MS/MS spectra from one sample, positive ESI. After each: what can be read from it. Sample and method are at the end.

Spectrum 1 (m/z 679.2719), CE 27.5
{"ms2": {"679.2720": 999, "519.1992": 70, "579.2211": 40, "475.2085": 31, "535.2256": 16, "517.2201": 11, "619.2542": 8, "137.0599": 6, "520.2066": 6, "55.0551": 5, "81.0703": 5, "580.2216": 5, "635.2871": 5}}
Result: C35H44NaO12+; most likely C35H44O12 as [M+Na]+. No structure assigned. Confidence 0.96.
Peaks: m/z 55.0551 C4H7+ | m/z 81.0703 C6H9+ | m/z 137.0599 C8H9O2+ | m/z 475.2085 C27H32NaO6+ | m/z 517.2201 C29H34NaO7+ | m/z 519.1992 C28H32NaO8+ | m/z 579.2211 C30H36NaO10+ | m/z 679.2720 C35H44NaO12+ precursor
Structure candidates for C35H44O12 [M+Na]+, most likely first: CC=C(C)C(=O)OC1CC2C(C)(C)OC3CC(=O)OC32CC2(O)CC(OC(C)=O)C34OC(C5C=C(C)C(=O)O5)C(C)C3CC3OC34C12 (42%) | CC=C(C)C(=O)OC1CC2C(C)(C)OC3CC(=O)OC32CC2(O)CC(OC(C)=O)C34OC5(C=C(C)C(=O)O5)CC(C)C3CC3OC34C12 (in silico) (3%) | not listed (55%)

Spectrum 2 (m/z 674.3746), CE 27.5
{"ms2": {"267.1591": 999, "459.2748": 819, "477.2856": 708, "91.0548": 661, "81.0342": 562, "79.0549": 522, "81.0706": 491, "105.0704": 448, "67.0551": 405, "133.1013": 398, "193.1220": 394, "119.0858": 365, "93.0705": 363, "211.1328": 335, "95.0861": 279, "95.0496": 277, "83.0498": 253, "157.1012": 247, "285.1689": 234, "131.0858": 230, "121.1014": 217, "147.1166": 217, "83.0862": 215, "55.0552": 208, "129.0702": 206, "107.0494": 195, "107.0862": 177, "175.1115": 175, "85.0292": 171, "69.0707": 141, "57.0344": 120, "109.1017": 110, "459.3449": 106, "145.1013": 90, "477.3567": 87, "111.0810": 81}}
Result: C33H56NO13+; most likely C33H52O13 as [M+NH4]+. No structure assigned. Confidence 0.91.
Peaks: m/z 55.0552 C4H7+ | m/z 57.0344 C3H5O+ | m/z 67.0551 C5H7+ | m/z 69.0707 C5H9+ | m/z 79.0549 C6H7+ | m/z 81.0342 C5H5O+ | m/z 81.0706 C6H9+ | m/z 83.0498 C5H7O+ | m/z 83.0862 C6H11+ | m/z 85.0292 C4H5O2+ | m/z 91.0548 C7H7+ | m/z 93.0705 C7H9+ | m/z 95.0496 C6H7O+ | m/z 95.0861 C7H11+ | m/z 105.0704 C8H9+ | m/z 107.0494 C7H7O+ | m/z 107.0862 C8H11+ | m/z 109.1017 C8H13+ | m/z 111.0810 C7H11O+ | m/z 119.0858 C9H11+ | m/z 121.1014 C9H13+ | m/z 129.0702 C10H9+ | m/z 131.0858 C10H11+ | m/z 133.1013 C10H13+ | m/z 145.1013 C11H13+ | m/z 147.1166 C11H15+ | m/z 157.1012 C12H13+ | m/z 175.1115 C12H15O+ | m/z 193.1220 C12H17O2+ | m/z 211.1328 C12H19O3+ | m/z 267.1591 C15H23O4+ | m/z 477.2856 C27H41O7+

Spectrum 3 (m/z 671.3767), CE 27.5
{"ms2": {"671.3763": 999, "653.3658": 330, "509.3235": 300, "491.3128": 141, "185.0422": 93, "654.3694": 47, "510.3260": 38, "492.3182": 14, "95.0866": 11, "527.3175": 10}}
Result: C36H56NaO10+; most likely C36H56O10 as [M+Na]+. No structure assigned. Likely class: Prenol lipids. Confidence 0.99.
Peaks: m/z 185.0422 C6H10NaO5+ | m/z 491.3128 C30H44NaO4+ | m/z 509.3235 C30H46NaO5+ | m/z 653.3658 C36H54NaO9+ | m/z 671.3763 C36H56NaO10+ precursor

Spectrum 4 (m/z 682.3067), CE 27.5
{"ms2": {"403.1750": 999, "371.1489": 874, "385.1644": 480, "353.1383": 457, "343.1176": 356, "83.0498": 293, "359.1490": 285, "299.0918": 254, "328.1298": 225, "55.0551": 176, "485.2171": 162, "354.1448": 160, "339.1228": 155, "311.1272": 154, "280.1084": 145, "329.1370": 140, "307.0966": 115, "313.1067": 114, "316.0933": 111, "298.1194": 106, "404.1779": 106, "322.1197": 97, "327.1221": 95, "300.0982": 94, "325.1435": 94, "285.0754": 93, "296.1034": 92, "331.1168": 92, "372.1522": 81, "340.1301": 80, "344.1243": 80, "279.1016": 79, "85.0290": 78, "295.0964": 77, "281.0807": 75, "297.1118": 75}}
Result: Ion formula C33H48NO14+; adduct and structure open. Confidence 0.91.
Peaks: m/z 55.0551 C4H7+ | m/z 83.0498 C5H7O+ | m/z 85.0290 C4H5O2+ | m/z 279.1016 C18H15O3+ | m/z 281.0807 C17H13O4+ | m/z 285.0754 C16H13O5+ | m/z 295.0964 C18H15O4+ | m/z 297.1118 C18H17O4+ | m/z 299.0918 C17H15O5+ | m/z 307.0966 C19H15O4+ | m/z 313.1067 C18H17O5+ | m/z 325.1435 C20H21O4+ | m/z 339.1228 C20H19O5+ | m/z 343.1176 C19H19O6+ | m/z 353.1383 C21H21O5+ | m/z 359.1490 C20H23O6+ | m/z 371.1489 C21H23O6+ | m/z 385.1644 C22H25O6+ | m/z 403.1750 C22H27O7+ | m/z 485.2171 C27H33O8+

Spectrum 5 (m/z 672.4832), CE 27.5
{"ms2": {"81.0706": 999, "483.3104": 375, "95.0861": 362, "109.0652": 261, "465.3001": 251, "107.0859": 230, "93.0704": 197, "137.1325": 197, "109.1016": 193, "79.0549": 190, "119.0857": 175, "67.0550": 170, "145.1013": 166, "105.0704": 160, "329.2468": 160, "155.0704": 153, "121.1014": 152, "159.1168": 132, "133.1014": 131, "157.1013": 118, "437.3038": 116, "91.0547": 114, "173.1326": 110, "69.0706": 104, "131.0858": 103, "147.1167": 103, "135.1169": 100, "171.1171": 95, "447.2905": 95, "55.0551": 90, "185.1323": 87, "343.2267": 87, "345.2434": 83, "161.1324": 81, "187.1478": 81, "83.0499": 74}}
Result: C40H66NO7+; most likely C40H62O7 as [M+NH4]+. No structure assigned. Confidence 0.99.
Peaks: m/z 55.0551 C4H7+ | m/z 67.0550 C5H7+ | m/z 69.0706 C5H9+ | m/z 79.0549 C6H7+ | m/z 81.0706 C6H9+ | m/z 83.0499 C5H7O+ | m/z 91.0547 C7H7+ | m/z 93.0704 C7H9+ | m/z 95.0861 C7H11+ | m/z 105.0704 C8H9+ | m/z 107.0859 C8H11+ | m/z 109.0652 C7H9O+ | m/z 109.1016 C8H13+ | m/z 119.0857 C9H11+ | m/z 121.1014 C9H13+ | m/z 131.0858 C10H11+ | m/z 133.1014 C10H13+ | m/z 135.1169 C10H15+ | m/z 137.1325 C10H17+ | m/z 145.1013 C11H13+ | m/z 147.1167 C11H15+ | m/z 155.0704 C8H11O3+ | m/z 157.1013 C12H13+ | m/z 159.1168 C12H15+ | m/z 161.1324 C12H17+ | m/z 171.1171 C13H15+ | m/z 173.1326 C13H17+ | m/z 185.1323 C14H17+ | m/z 187.1478 C14H19+ | m/z 343.2267 C22H31O3+ | m/z 345.2434 C22H33O3+ | m/z 483.3104 C30H43O5+

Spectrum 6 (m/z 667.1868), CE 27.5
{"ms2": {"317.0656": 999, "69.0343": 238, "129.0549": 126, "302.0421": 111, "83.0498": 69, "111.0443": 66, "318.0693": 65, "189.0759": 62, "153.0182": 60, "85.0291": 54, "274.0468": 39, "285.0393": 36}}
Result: Ion formula C30H35O17+; adduct and structure open. Likely class: Flavonoids. Confidence 1.00.
Peaks: m/z 69.0343 C4H5O+ | m/z 83.0498 C5H7O+ | m/z 85.0291 C4H5O2+ | m/z 111.0443 C6H7O2+ | m/z 129.0549 C6H9O3+ | m/z 153.0182 C7H5O4+ | m/z 189.0759 C8H13O5+ | m/z 302.0421 C15H10O7+• | m/z 317.0656 C16H13O7+

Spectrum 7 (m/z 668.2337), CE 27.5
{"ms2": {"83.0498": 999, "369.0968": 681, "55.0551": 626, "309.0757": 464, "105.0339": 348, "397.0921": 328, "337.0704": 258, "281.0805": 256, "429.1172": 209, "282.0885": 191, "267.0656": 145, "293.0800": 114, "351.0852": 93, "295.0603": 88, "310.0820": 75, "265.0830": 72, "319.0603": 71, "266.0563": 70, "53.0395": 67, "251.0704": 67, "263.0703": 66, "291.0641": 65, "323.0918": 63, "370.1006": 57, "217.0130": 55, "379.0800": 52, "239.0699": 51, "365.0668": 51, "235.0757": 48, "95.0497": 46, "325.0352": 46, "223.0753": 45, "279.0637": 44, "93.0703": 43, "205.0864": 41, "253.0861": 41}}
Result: C34H38NO13+; most likely C34H34O13 as [M+NH4]+. No structure assigned. Confidence 0.99.
Peaks: m/z 53.0395 C4H5+ | m/z 55.0551 C4H7+ | m/z 83.0498 C5H7O+ | m/z 93.0703 C7H9+ | m/z 95.0497 C6H7O+ | m/z 105.0339 C7H5O+ | m/z 205.0864 C12H13O3+ | m/z 223.0753 C15H11O2+ | m/z 235.0757 C16H11O2+ | m/z 239.0699 C15H11O3+ | m/z 251.0704 C16H11O3+ | m/z 253.0861 C16H13O3+ | m/z 263.0703 C17H11O3+ | m/z 267.0656 C16H11O4+ | m/z 281.0805 C17H13O4+ | m/z 282.0885 C17H14O4+• | m/z 295.0603 C17H11O5+ | m/z 309.0757 C18H13O5+ | m/z 319.0603 C19H11O5+ | m/z 323.0918 C19H15O5+ | m/z 325.0352 C17H9O7+ | m/z 337.0704 C19H13O6+ | m/z 365.0668 C20H13O7+ | m/z 369.0968 C20H17O7+ | m/z 397.0921 C21H17O8+

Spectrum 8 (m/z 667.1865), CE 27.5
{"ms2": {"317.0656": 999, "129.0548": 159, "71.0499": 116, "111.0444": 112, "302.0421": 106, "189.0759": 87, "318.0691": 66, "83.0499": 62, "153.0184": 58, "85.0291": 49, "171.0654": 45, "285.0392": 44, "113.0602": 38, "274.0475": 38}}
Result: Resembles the [M+H]+ spectrum of a known compound (COc1cc(-c2oc3cc(O)cc(O)c3c(=O)c2OCC2OC(OC3OC(C)C(O)C(O)C3O)C(O)C(O)C2O)ccc1O, m/z 625.1763); the precursor differs by +C2H2O. Likely C30H34O17, observed as [M+H]+. Treat the relationship as a lead only.
Peaks: m/z 71.0499 C4H7O+ | m/z 83.0499 C5H7O+ | m/z 85.0291 C4H5O2+ | m/z 111.0444 C6H7O2+ | m/z 113.0602 C6H9O2+ | m/z 129.0548 C6H9O3+ | m/z 153.0184 C7H5O4+ | m/z 171.0654 C8H11O4+ | m/z 189.0759 C8H13O5+ | m/z 285.0392 C15H9O6+ | m/z 302.0421 C15H10O7+• | m/z 317.0656 C16H13O7+

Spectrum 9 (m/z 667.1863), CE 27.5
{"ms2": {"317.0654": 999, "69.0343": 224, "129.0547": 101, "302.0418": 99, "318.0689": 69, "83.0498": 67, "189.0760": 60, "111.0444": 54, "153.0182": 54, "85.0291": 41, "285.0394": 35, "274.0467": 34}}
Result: Ion formula C30H35O17+; adduct and structure open. Likely class: Flavonoids. Confidence 1.00.
Peaks: m/z 69.0343 C4H5O+ | m/z 83.0498 C5H7O+ | m/z 85.0291 C4H5O2+ | m/z 111.0444 C6H7O2+ | m/z 129.0547 C6H9O3+ | m/z 153.0182 C7H5O4+ | m/z 189.0760 C8H13O5+ | m/z 317.0654 C16H13O7+

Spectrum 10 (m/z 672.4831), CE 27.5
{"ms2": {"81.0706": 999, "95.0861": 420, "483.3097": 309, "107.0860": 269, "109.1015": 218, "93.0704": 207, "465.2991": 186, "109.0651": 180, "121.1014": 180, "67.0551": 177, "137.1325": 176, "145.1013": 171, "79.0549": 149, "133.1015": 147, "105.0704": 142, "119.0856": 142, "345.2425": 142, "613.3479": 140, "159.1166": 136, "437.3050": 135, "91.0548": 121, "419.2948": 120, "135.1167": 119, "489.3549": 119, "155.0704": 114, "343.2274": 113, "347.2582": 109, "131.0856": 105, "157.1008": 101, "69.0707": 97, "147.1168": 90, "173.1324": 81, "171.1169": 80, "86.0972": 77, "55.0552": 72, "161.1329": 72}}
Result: C40H66NO7+; most likely C40H62O7 as [M+NH4]+. No structure assigned. Confidence 0.99.
Peaks: m/z 55.0552 C4H7+ | m/z 67.0551 C5H7+ | m/z 69.0707 C5H9+ | m/z 79.0549 C6H7+ | m/z 81.0706 C6H9+ | m/z 91.0548 C7H7+ | m/z 93.0704 C7H9+ | m/z 95.0861 C7H11+ | m/z 105.0704 C8H9+ | m/z 107.0860 C8H11+ | m/z 109.0651 C7H9O+ | m/z 109.1015 C8H13+ | m/z 119.0856 C9H11+ | m/z 121.1014 C9H13+ | m/z 131.0856 C10H11+ | m/z 133.1015 C10H13+ | m/z 135.1167 C10H15+ | m/z 137.1325 C10H17+ | m/z 145.1013 C11H13+ | m/z 147.1168 C11H15+ | m/z 155.0704 C8H11O3+ | m/z 157.1008 C12H13+ | m/z 159.1166 C12H15+ | m/z 161.1329 C12H17+ | m/z 171.1169 C13H15+ | m/z 173.1324 C13H17+ | m/z 343.2274 C22H31O3+ | m/z 345.2425 C22H33O3+ | m/z 347.2582 C22H35O3+ | m/z 437.3050 C29H41O3+

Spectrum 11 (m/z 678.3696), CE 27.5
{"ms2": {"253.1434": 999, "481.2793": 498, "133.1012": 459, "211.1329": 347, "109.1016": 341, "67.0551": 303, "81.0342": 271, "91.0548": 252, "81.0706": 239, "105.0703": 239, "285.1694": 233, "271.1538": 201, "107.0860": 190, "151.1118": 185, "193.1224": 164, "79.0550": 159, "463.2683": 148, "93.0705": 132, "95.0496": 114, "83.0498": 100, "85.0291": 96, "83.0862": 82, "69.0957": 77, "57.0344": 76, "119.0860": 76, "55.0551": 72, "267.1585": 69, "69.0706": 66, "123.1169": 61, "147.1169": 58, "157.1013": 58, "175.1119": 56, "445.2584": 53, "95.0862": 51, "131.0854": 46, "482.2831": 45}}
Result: C32H56NO14+; most likely C32H52O14 as [M+NH4]+. No structure assigned. Confidence 0.97.
Peaks: m/z 55.0551 C4H7+ | m/z 57.0344 C3H5O+ | m/z 67.0551 C5H7+ | m/z 69.0706 C5H9+ | m/z 79.0550 C6H7+ | m/z 81.0342 C5H5O+ | m/z 81.0706 C6H9+ | m/z 83.0498 C5H7O+ | m/z 83.0862 C6H11+ | m/z 85.0291 C4H5O2+ | m/z 91.0548 C7H7+ | m/z 93.0705 C7H9+ | m/z 95.0496 C6H7O+ | m/z 95.0862 C7H11+ | m/z 105.0703 C8H9+ | m/z 107.0860 C8H11+ | m/z 109.1016 C8H13+ | m/z 119.0860 C9H11+ | m/z 123.1169 C9H15+ | m/z 131.0854 C10H11+ | m/z 133.1012 C10H13+ | m/z 147.1169 C11H15+ | m/z 151.1118 C10H15O+ | m/z 157.1013 C12H13+ | m/z 175.1119 C12H15O+ | m/z 193.1224 C12H17O2+ | m/z 211.1329 C12H19O3+ | m/z 253.1434 C14H21O4+ | m/z 271.1538 C14H23O5+ | m/z 285.1694 C15H25O5+ | m/z 481.2793 C26H41O8+

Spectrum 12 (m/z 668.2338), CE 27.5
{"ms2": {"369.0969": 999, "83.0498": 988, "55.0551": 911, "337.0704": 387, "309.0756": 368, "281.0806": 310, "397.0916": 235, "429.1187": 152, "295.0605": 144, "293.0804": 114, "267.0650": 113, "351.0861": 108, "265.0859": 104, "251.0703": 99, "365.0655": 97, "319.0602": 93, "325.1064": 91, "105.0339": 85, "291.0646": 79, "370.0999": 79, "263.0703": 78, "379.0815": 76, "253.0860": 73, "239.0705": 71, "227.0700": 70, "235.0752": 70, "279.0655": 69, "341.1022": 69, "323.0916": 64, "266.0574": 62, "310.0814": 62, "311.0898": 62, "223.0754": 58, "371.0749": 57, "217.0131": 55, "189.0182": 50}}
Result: C34H38NO13+; most likely C34H34O13 as [M+NH4]+. No structure assigned. Confidence 0.99.
Peaks: m/z 55.0551 C4H7+ | m/z 83.0498 C5H7O+ | m/z 105.0339 C7H5O+ | m/z 223.0754 C15H11O2+ | m/z 227.0700 C14H11O3+ | m/z 235.0752 C16H11O2+ | m/z 239.0705 C15H11O3+ | m/z 251.0703 C16H11O3+ | m/z 253.0860 C16H13O3+ | m/z 263.0703 C17H11O3+ | m/z 265.0859 C17H13O3+ | m/z 267.0650 C16H11O4+ | m/z 279.0655 C17H11O4+ | m/z 281.0806 C17H13O4+ | m/z 293.0804 C18H13O4+ | m/z 295.0605 C17H11O5+ | m/z 309.0756 C18H13O5+ | m/z 319.0602 C19H11O5+ | m/z 323.0916 C19H15O5+ | m/z 337.0704 C19H13O6+ | m/z 341.1022 C19H17O6+ | m/z 351.0861 C20H15O6+ | m/z 365.0655 C20H13O7+ | m/z 369.0969 C20H17O7+ | m/z 379.0815 C21H15O7+ | m/z 397.0916 C21H17O8+ | m/z 429.1187 C22H21O9+

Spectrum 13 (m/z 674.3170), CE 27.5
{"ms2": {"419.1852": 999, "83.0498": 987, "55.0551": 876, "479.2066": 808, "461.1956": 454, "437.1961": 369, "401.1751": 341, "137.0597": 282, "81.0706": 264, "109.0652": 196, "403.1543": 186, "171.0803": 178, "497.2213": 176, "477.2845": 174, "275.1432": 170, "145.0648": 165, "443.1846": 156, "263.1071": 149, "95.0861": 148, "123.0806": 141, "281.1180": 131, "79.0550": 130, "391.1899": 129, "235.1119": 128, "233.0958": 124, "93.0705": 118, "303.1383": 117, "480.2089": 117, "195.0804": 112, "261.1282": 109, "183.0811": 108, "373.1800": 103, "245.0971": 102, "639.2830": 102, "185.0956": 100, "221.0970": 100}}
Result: C35H48NO12+; most likely C35H44O12 as [M+NH4]+. No structure assigned. Confidence 0.97.
Peaks: m/z 55.0551 C4H7+ | m/z 79.0550 C6H7+ | m/z 81.0706 C6H9+ | m/z 83.0498 C5H7O+ | m/z 93.0705 C7H9+ | m/z 95.0861 C7H11+ | m/z 109.0652 C7H9O+ | m/z 123.0806 C8H11O+ | m/z 137.0597 C8H9O2+ | m/z 145.0648 C10H9O+ | m/z 171.0803 C12H11O+ | m/z 183.0811 C13H11O+ | m/z 185.0956 C13H13O+ | m/z 195.0804 C14H11O+ | m/z 221.0970 C16H13O+ | m/z 233.0958 C17H13O+ | m/z 235.1119 C17H15O+ | m/z 245.0971 C18H13O+ | m/z 261.1282 C19H17O+ | m/z 263.1071 C18H15O2+ | m/z 275.1432 C20H19O+ | m/z 281.1180 C18H17O3+ | m/z 303.1383 C21H19O2+ | m/z 373.1800 C25H25O3+ | m/z 391.1899 C25H27O4+ | m/z 419.1852 C26H27O5+ | m/z 437.1961 C26H29O6+ | m/z 477.2845 C27H41O7+ | m/z 479.2066 C28H31O7+ | m/z 639.2830 C35H43O11+

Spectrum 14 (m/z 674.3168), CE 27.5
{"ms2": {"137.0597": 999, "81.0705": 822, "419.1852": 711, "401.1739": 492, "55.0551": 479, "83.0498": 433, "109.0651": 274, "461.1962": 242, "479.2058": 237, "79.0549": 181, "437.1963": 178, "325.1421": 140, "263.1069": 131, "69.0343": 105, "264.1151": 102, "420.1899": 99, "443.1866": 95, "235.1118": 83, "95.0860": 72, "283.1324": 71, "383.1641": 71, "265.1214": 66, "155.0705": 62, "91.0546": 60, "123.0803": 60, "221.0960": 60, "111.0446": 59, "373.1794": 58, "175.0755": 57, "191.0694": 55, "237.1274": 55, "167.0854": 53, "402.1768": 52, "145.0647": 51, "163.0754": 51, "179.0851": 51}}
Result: C35H48NO12+; most likely C35H44O12 as [M+NH4]+. No structure assigned. Confidence 0.97.
Peaks: m/z 55.0551 C4H7+ | m/z 69.0343 C4H5O+ | m/z 79.0549 C6H7+ | m/z 81.0705 C6H9+ | m/z 83.0498 C5H7O+ | m/z 91.0546 C7H7+ | m/z 95.0860 C7H11+ | m/z 109.0651 C7H9O+ | m/z 111.0446 C6H7O2+ | m/z 123.0803 C8H11O+ | m/z 137.0597 C8H9O2+ | m/z 145.0647 C10H9O+ | m/z 155.0705 C8H11O3+ | m/z 163.0754 C10H11O2+ | m/z 167.0854 C13H11+ | m/z 175.0755 C11H11O2+ | m/z 179.0851 C14H11+ | m/z 221.0960 C16H13O+ | m/z 235.1118 C17H15O+ | m/z 237.1274 C17H17O+ | m/z 263.1069 C18H15O2+ | m/z 264.1151 C18H16O2+• | m/z 283.1324 C18H19O3+ | m/z 373.1794 C25H25O3+ | m/z 419.1852 C26H27O5+ | m/z 437.1963 C26H29O6+ | m/z 479.2058 C28H31O7+

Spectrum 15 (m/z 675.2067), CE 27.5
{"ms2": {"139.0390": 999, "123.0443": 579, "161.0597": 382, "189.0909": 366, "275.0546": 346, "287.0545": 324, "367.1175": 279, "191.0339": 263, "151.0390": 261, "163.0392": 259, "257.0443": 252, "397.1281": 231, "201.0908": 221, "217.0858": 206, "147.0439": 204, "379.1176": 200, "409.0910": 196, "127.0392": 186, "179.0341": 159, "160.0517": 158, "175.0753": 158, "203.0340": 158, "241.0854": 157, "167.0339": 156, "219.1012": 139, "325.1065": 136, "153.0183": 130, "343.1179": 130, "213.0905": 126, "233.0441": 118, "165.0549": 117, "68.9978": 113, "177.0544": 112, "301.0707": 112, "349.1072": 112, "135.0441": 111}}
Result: C36H35O13+; most likely C36H34O13 as [M+H]+. No structure assigned. Confidence 0.94.
Peaks: m/z 68.9978 C3HO2+ | m/z 123.0443 C7H7O2+ | m/z 127.0392 C6H7O3+ | m/z 135.0441 C8H7O2+ | m/z 139.0390 C7H7O3+ | m/z 147.0439 C9H7O2+ | m/z 151.0390 C8H7O3+ | m/z 153.0183 C7H5O4+ | m/z 160.0517 C10H8O2+• | m/z 161.0597 C10H9O2+ | m/z 163.0392 C9H7O3+ | m/z 165.0549 C9H9O3+ | m/z 167.0339 C8H7O4+ | m/z 175.0753 C11H11O2+ | m/z 177.0544 C10H9O3+ | m/z 179.0341 C9H7O4+ | m/z 189.0909 C12H13O2+ | m/z 191.0339 C10H7O4+ | m/z 201.0908 C13H13O2+ | m/z 203.0340 C11H7O4+ | m/z 213.0905 C14H13O2+ | m/z 217.0858 C13H13O3+ | m/z 219.1012 C13H15O3+ | m/z 233.0441 C12H9O5+ | m/z 241.0854 C15H13O3+ | m/z 257.0443 C14H9O5+ | m/z 275.0546 C14H11O6+ | m/z 287.0545 C15H11O6+ | m/z 301.0707 C16H13O6+ | m/z 343.1179 C19H19O6+ | m/z 349.1072 C21H17O5+ | m/z 367.1175 C21H19O6+ | m/z 379.1176 C22H19O6+ | m/z 397.1281 C22H21O7+

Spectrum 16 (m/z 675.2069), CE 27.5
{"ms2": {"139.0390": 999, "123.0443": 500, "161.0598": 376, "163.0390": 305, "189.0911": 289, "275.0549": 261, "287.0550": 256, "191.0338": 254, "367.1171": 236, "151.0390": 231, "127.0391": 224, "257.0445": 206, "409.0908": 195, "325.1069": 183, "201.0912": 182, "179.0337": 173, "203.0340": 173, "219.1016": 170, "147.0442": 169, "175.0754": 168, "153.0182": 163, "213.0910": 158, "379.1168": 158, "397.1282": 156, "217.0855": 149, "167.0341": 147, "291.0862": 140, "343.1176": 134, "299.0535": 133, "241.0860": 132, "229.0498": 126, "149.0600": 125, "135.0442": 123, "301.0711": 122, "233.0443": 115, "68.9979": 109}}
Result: C36H35O13+; most likely C36H34O13 as [M+H]+. No structure assigned. Confidence 0.94.
Peaks: m/z 68.9979 C3HO2+ | m/z 123.0443 C7H7O2+ | m/z 127.0391 C6H7O3+ | m/z 135.0442 C8H7O2+ | m/z 139.0390 C7H7O3+ | m/z 147.0442 C9H7O2+ | m/z 149.0600 C9H9O2+ | m/z 151.0390 C8H7O3+ | m/z 153.0182 C7H5O4+ | m/z 161.0598 C10H9O2+ | m/z 163.0390 C9H7O3+ | m/z 167.0341 C8H7O4+ | m/z 175.0754 C11H11O2+ | m/z 179.0337 C9H7O4+ | m/z 189.0911 C12H13O2+ | m/z 191.0338 C10H7O4+ | m/z 201.0912 C13H13O2+ | m/z 203.0340 C11H7O4+ | m/z 213.0910 C14H13O2+ | m/z 217.0855 C13H13O3+ | m/z 219.1016 C13H15O3+ | m/z 229.0498 C13H9O4+ | m/z 233.0443 C12H9O5+ | m/z 241.0860 C15H13O3+ | m/z 257.0445 C14H9O5+ | m/z 275.0549 C14H11O6+ | m/z 287.0550 C15H11O6+ | m/z 291.0862 C15H15O6+ | m/z 301.0711 C16H13O6+ | m/z 325.1069 C19H17O5+ | m/z 343.1176 C19H19O6+ | m/z 367.1171 C21H19O6+ | m/z 397.1282 C22H21O7+

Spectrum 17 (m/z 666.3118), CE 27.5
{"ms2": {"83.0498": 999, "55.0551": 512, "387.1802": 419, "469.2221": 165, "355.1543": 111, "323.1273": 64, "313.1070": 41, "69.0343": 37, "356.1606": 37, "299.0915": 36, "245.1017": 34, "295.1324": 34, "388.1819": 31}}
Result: C33H48NO13+; most likely C33H44O13 as [M+NH4]+. No structure assigned. Likely class: Tannins. Confidence 1.00.
Peaks: m/z 55.0551 C4H7+ | m/z 83.0498 C5H7O+ | m/z 313.1070 C18H17O5+ | m/z 355.1543 C21H23O5+ | m/z 387.1802 C22H27O6+ | m/z 469.2221 C27H33O7+

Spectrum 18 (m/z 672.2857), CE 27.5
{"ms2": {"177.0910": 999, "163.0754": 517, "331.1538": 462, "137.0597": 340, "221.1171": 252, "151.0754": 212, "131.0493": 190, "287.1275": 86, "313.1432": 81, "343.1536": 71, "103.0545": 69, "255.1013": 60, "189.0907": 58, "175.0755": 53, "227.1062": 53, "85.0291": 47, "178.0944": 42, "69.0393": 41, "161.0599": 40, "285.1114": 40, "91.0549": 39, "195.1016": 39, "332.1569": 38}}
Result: C31H46NO15+; most likely C31H42O15 as [M+NH4]+. No structure assigned. Confidence 0.97.
Peaks: m/z 85.0291 C4H5O2+ | m/z 103.0545 C8H7+ | m/z 131.0493 C9H7O+ | m/z 137.0597 C8H9O2+ | m/z 151.0754 C9H11O2+ | m/z 161.0599 C10H9O2+ | m/z 163.0754 C10H11O2+ | m/z 175.0755 C11H11O2+ | m/z 177.0910 C11H13O2+ | m/z 189.0907 C12H13O2+ | m/z 221.1171 C13H17O3+ | m/z 227.1062 C15H15O2+ | m/z 255.1013 C16H15O3+ | m/z 287.1275 C17H19O4+ | m/z 313.1432 C19H21O4+ | m/z 331.1538 C19H23O5+ | m/z 343.1536 C20H23O5+
Structure candidates for C31H42O15 [M+NH4]+, most likely first: COc1cc(C2Oc3c(OC)cc(CCCO)cc3C2COC2OC(COC3OCC(O)(CO)C3O)C(O)C(O)C2O)ccc1O (8%) | COc1cc(C2Oc3c(OC)cc(CCCO)cc3C2COC2OC(COC3OCC(O)C(O)C3O)C(O)C(O)C2O)ccc1O (in silico) (5%) | not listed (87%)

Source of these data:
Organism listed for the study: Schisandra chinensis
Acquired on: Q Exactive
Project: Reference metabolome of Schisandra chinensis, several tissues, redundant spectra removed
